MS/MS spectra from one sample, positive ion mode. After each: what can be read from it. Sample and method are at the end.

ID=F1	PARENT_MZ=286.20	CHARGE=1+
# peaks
55.0543: 70 <C4H7+>
60.0810: 79 <C3H10N+>
85.0286: 1000 <C4H5O2+>
227.1272: 133 <C12H19O4+>
286.2020: 364 <C15H28NO4+ precursor>
Fragments are those of a acylcarnitine. Mass fits CAR 8:1, C15H27NO4, as [M+H]+. The chain is known only by its carbons and double bonds. Eluted at 4.9 min.

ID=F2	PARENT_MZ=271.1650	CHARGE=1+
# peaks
55.0547: 329 <C4H7+>
56.0497: 55 <C3H6N+>
83.0599: 99 <C4H7N2+>
84.0444: 1000 <C4H6NO+>
97.1010: 58 <C7H13+>
101.0703: 108 <C4H9N2O+>
125.0957: 178 <C8H13O+>
129.0655: 196 <C5H9N2O2+>
130.0501: 959 <C5H8NO3+>
142.1235: 49 <C8H16NO+>
147.0763: 234 <C5H11N2O3+>
265.1448: 30
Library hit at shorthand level: FA 8:1 amide of glutamine | C13H22N2O4 | [M+H]+. Eluted at 4.2 min.

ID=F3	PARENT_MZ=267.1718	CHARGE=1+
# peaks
65.0388: 31
91.0544: 114
98.9839: 1000 <H4O4P+>
116.9944: 42
119.0497: 250
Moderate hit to Tributyl phosphate, CCCCOP(=O)(OCCCC)OCCCC; C12H27O4P as [M+H]+. The formula is firmer than the structure. Eluted at 4.2 min.

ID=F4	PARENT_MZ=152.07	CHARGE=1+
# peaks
65.0386: 255 <C5H5+>
69.0699: 54
92.0496: 43 <C6H6N+>
110.0595: 1000 <C6H8NO+>
111.0441: 102 <C6H7O2+>
134.0594: 48 <C8H8NO+>
152.0711: 566 <C8H10NO2+ precursor>
Neutral formula C8H9NO2 ([M+H]+); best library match Acetaminophen, SMILES CC(=O)Nc1ccc(O)cc1. Could also be 3-Acetamidophenol (CC(=O)Nc1cccc(O)c1). Eluted at 2.8 min.

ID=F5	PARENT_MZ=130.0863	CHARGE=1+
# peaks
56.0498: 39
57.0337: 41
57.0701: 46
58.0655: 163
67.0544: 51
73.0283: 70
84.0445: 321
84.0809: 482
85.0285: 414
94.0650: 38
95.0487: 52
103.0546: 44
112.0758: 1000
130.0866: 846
No annotation. Eluted at 5.0 min.

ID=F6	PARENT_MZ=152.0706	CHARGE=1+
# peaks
65.0388: 213 <C5H5+>
82.0652: 41 <C5H8N+>
92.0498: 90 <C6H6N+>
93.0336: 54 <C6H5O+>
110.0598: 1000 <C6H8NO+>
111.0442: 150 <C6H7O2+>
152.0712: 650 <C8H10NO2+ precursor>
C8H9NO2, seen as [M+H]+. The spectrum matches 2-Acetamidophenol, CC(=O)Nc1ccccc1O (MSI level 2). Could also be Acetaminophen (CC(=O)Nc1ccc(O)cc1). Eluted at 6.6 min.

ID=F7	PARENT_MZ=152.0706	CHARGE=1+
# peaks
65.0388: 223 <C5H5+>
92.0499: 111 <C6H6N+>
93.0335: 65 <C6H5O+>
110.0598: 1000 <C6H8NO+>
111.0443: 113 <C6H7O2+>
152.0712: 502 <C8H10NO2+ precursor>
Neutral formula C8H9NO2 ([M+H]+); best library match 2-Acetamidophenol, SMILES CC(=O)Nc1ccccc1O. Ambiguous: Acetaminophen (CC(=O)Nc1ccc(O)cc1) fits too. Eluted at 5.5 min.

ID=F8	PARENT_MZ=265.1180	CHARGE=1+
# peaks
56.0497: 69 <C3H6N+>
65.0386: 47 <C5H5+>
83.0605: 81 <C4H7N2+>
84.0444: 873 <C4H6NO+>
91.0543: 791 <C7H7+ benzyl/tropylium>
129.0655: 106 <C5H9N2O2+>
130.0502: 1000 <C5H8NO3+ from *C(CCC(N)=O)C(=O)O>
136.0755: 154 <C8H10NO+ from *NC(=O)Cc1ccccc1>
147.0767: 125 <C5H11N2O3+ from *NC(CCC(N)=O)C(=O)O>
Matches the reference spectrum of Phenylacetylglutamine. Formula C13H16N2O4, ion [M+H]+, structure NC(=O)CCC(NC(=O)Cc1ccccc1)C(=O)O. Eluted at 6.4 min.

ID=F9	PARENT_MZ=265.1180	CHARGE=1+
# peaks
56.0498: 82 <C3H6N+>
65.0387: 47 <C5H5+>
83.0607: 86 <C4H7N2+>
84.0444: 925 <C4H6NO+>
91.0543: 813 <C7H7+ benzyl/tropylium>
101.0713: 31 <C4H9N2O+>
129.0654: 136 <C5H9N2O2+>
130.0502: 1000 <C5H8NO3+ from *C(CCC(N)=O)C(=O)O>
136.0755: 160 <C8H10NO+ from *NC(=O)Cc1ccccc1>
147.0768: 133 <C5H11N2O3+ from *NC(CCC(N)=O)C(=O)O>
[M+H]+, C13H16N2O4, NC(=O)CCC(NC(=O)Cc1ccccc1)C(=O)O, Phenylacetylglutamine [level 2]. Eluted at 6.7 min.

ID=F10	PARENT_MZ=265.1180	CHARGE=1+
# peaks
56.0499: 72 <C3H6N+>
65.0388: 40
83.0602: 83 <C4H7N2+>
84.0445: 947 <C4H6NO+>
91.0544: 814 <C7H7+ benzyl/tropylium>
101.0702: 34 <C4H9N2O+>
129.0655: 117 <C5H9N2O2+>
130.0502: 1000 <C5H8NO3+ from *C(CCC(N)=O)C(=O)O>
136.0755: 169 <C8H10NO+ from *NC(=O)Cc1ccccc1>
147.0768: 136 <C5H11N2O3+ from *NC(CCC(N)=O)C(=O)O>
Putatively Phenylacetylglutamine (C13H16N2O4, [M+H]+): NC(=O)CCC(NC(=O)Cc1ccccc1)C(=O)O. Eluted at 4.8 min.

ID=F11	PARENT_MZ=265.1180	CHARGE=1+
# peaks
56.0498: 67 <C3H6N+>
65.0388: 50
83.0607: 74 <C4H7N2+>
84.0444: 880 <C4H6NO+>
91.0543: 771 <C7H7+ benzyl/tropylium>
121.9666: 45
129.0655: 128 <C5H9N2O2+>
130.0501: 1000 <C5H8NO3+ from *C(CCC(N)=O)C(=O)O>
136.0753: 141 <C8H10NO+ from *NC(=O)Cc1ccccc1>
147.0768: 129 <C5H11N2O3+ from *NC(CCC(N)=O)C(=O)O>
210.8996: 82
212.8976: 70
233.9147: 61
235.9119: 56
247.1082: 48 <C13H15N2O3+>
248.0905: 77
265.1164: 606 <C13H17N2O4+ precursor>
[M+H]+ of Phenylacetylglutamine (C13H16N2O4); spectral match. NC(=O)CCC(NC(=O)Cc1ccccc1)C(=O)O. Eluted at 6.9 min.

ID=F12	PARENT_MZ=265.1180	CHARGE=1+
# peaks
56.0497: 67 <C3H6N+>
65.0386: 53 <C5H5+>
83.0606: 81 <C4H7N2+>
84.0443: 902 <C4H6NO+>
91.0542: 792 <C7H7+ benzyl/tropylium>
129.0653: 111 <C5H9N2O2+>
130.0499: 1000 <C5H8NO3+ from *C(CCC(N)=O)C(=O)O>
136.0751: 164 <C8H10NO+ from *NC(=O)Cc1ccccc1>
147.0763: 136 <C5H11N2O3+ from *NC(CCC(N)=O)C(=O)O>
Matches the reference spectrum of Phenylacetylglutamine. Formula C13H16N2O4, ion [M+H]+, structure NC(=O)CCC(NC(=O)Cc1ccccc1)C(=O)O. Eluted at 6.1 min.

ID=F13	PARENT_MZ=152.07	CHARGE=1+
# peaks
65.0386: 189 <C5H5+>
92.0496: 59 <C6H6N+>
110.0598: 1000 <C6H8NO+>
111.0442: 190 <C6H7O2+>
134.0610: 48 <C8H8NO+>
145.1023: 47
152.0712: 592 <C8H10NO2+ precursor>
[M+H]+, C8H9NO2, CC(=O)Nc1ccc(O)cc1, Acetaminophen [level 2] Alternative with the same formula: 3-Acetamidophenol (CC(=O)Nc1cccc(O)c1). Eluted at 4.1 min.

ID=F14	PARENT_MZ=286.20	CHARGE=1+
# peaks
55.0546: 52 <C4H7+>
60.0809: 72 <C3H10N+>
85.0286: 1000 <C4H5O2+>
227.1264: 156
286.2021: 446 <C15H28NO4+ precursor>
Lipid: CAR 8:1 (C15H27NO4, [M+H]+). Eluted at 5.2 min.

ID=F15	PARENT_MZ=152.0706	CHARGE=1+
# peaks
65.0388: 258 <C5H5+>
92.0497: 92 <C6H6N+>
93.0336: 83 <C6H5O+>
110.0598: 1000 <C6H8NO+>
111.0443: 128 <C6H7O2+>
134.0596: 31 <C8H8NO+>
152.0712: 589 <C8H10NO2+ precursor>
2-Acetamidophenol, C8H9NO2, [M+H]+, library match (level 2). SMILES c1(NC(C)=O)ccccc1O Alternative with the same formula: Acetaminophen (CC(=O)Nc1ccc(O)cc1). Eluted at 5.8 min.

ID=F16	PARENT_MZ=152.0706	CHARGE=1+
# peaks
65.0389: 227 <C5H5+>
92.0499: 84 <C6H6N+>
93.0334: 49 <C6H5O+>
110.0599: 1000 <C6H8NO+>
111.0443: 115 <C6H7O2+>
152.0713: 660 <C8H10NO2+ precursor>
[M+H]+ of Acetaminophen (C8H9NO2); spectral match. CC(=O)Nc1ccc(O)cc1 Alternative with the same formula: 2-Acetamidophenol (CC(=O)Nc1ccccc1O). Eluted at 5.0 min.

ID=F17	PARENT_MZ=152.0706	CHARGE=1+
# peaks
65.0388: 270 <C5H5+>
92.0499: 94 <C6H6N+>
93.0335: 63 <C6H5O+>
109.0526: 35
110.0599: 1000 <C6H8NO+>
111.0444: 135 <C6H7O2+>
152.0712: 476 <C8H10NO2+ precursor>
Putatively 2-Acetamidophenol (C8H9NO2, [M+H]+): CC(=O)Nc1ccccc1O Ambiguous: Acetaminophen (CC(=O)Nc1ccc(O)cc1) fits too. Eluted at 6.3 min.

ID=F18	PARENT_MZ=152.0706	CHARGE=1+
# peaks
65.0388: 255 <C5H5+>
82.0652: 33 <C5H8N+>
92.0497: 81 <C6H6N+>
93.0335: 84 <C6H5O+>
110.0598: 1000 <C6H8NO+>
111.0442: 138 <C6H7O2+>
152.0712: 597 <C8H10NO2+ precursor>
2-Acetamidophenol, C8H9NO2, [M+H]+, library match (level 2). SMILES CC(=O)Nc1ccccc1O Ambiguous: Acetaminophen (CC(=O)Nc1ccc(O)cc1) fits too. Eluted at 5.2 min.

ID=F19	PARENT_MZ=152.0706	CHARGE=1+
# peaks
65.0387: 166 <C5H5+>
73.0650: 47
92.0497: 98 <C6H6N+>
106.0650: 46
110.0597: 1000 <C6H8NO+>
111.0442: 90 <C6H7O2+>
134.0595: 215 <C8H8NO+>
134.0964: 49
152.0713: 617 <C8H10NO2+ precursor>
Putatively Acetaminophen (C8H9NO2, [M+H]+): Oc1ccc(NC(C)=O)cc1 The spectrum does not separate it from 2-Acetamidophenol (CC(=O)Nc1ccccc1O). Eluted at 4.3 min.

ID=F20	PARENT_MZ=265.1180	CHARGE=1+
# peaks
56.0498: 71 <C3H6N+>
65.0387: 50
83.0600: 93 <C4H7N2+>
84.0445: 885 <C4H6NO+>
86.0960: 33
91.0543: 825 <C7H7+>
101.0715: 39 <C4H9N2O+>
105.0337: 41
121.9667: 91
123.9648: 43
129.0655: 144 <C5H9N2O2+>
130.0502: 1000 <C5H8NO3+>
136.0755: 151 <C8H10NO+>
144.9814: 37
147.0768: 127 <C5H11N2O3+>
152.0711: 161
180.0652: 38
199.1687: 47
210.8999: 59
212.0954: 64
212.8980: 57
217.1175: 57
233.9147: 45
235.9126: 50
247.1078: 71 <C13H15N2O3+>
248.0905: 113
265.1161: 736 <C13H17N2O4+ precursor>
C13H16N2O4, [M+H]+: Phenylacetylglutamine or an isomer (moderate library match). NC(=O)CCC(NC(=O)Cc1ccccc1)C(=O)O. Eluted at 5.4 min.

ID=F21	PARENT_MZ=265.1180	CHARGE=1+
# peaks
56.0499: 72 <C3H6N+>
65.0387: 44 <C5H5+>
83.0601: 77 <C4H7N2+>
84.0445: 925 <C4H6NO+>
91.0544: 790 <C7H7+ benzyl/tropylium>
129.0654: 121 <C5H9N2O2+>
130.0501: 1000 <C5H8NO3+ from *C(CCC(N)=O)C(=O)O>
136.0755: 146 <C8H10NO+ from *NC(=O)Cc1ccccc1>
147.0768: 144 <C5H11N2O3+ from *NC(CCC(N)=O)C(=O)O>
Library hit: Phenylacetylglutamine; C13H16N2O4; [M+H]+; NC(=O)CCC(NC(=O)Cc1ccccc1)C(=O)O. Eluted at 5.6 min.

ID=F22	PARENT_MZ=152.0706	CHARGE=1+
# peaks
65.0387: 179 <C5H5+>
69.0699: 51
92.0497: 42 <C6H6N+>
110.0597: 1000 <C6H8NO+>
111.0442: 95 <C6H7O2+>
134.0595: 47 <C8H8NO+>
152.0712: 735 <C8H10NO2+ precursor>
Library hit: Acetaminophen; C8H9NO2; [M+H]+; CC(=O)Nc1ccc(O)cc1. The spectrum does not separate it from 3-Acetamidophenol (CC(=O)Nc1cccc(O)c1). Eluted at 2.5 min.

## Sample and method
Species: Homo sapiens
Mass spectrometer: Q Exactive
Preparation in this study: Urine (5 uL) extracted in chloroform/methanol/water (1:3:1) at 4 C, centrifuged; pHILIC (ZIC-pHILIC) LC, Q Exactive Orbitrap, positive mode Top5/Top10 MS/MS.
Sample: clinical group: resistant hypertension patients; method: pHILIC, Q Exactive, positive mode MS/MS; material: urine; smoking: NonSmoker; extract: chloroform/methanol/water (1:3:1)
Study: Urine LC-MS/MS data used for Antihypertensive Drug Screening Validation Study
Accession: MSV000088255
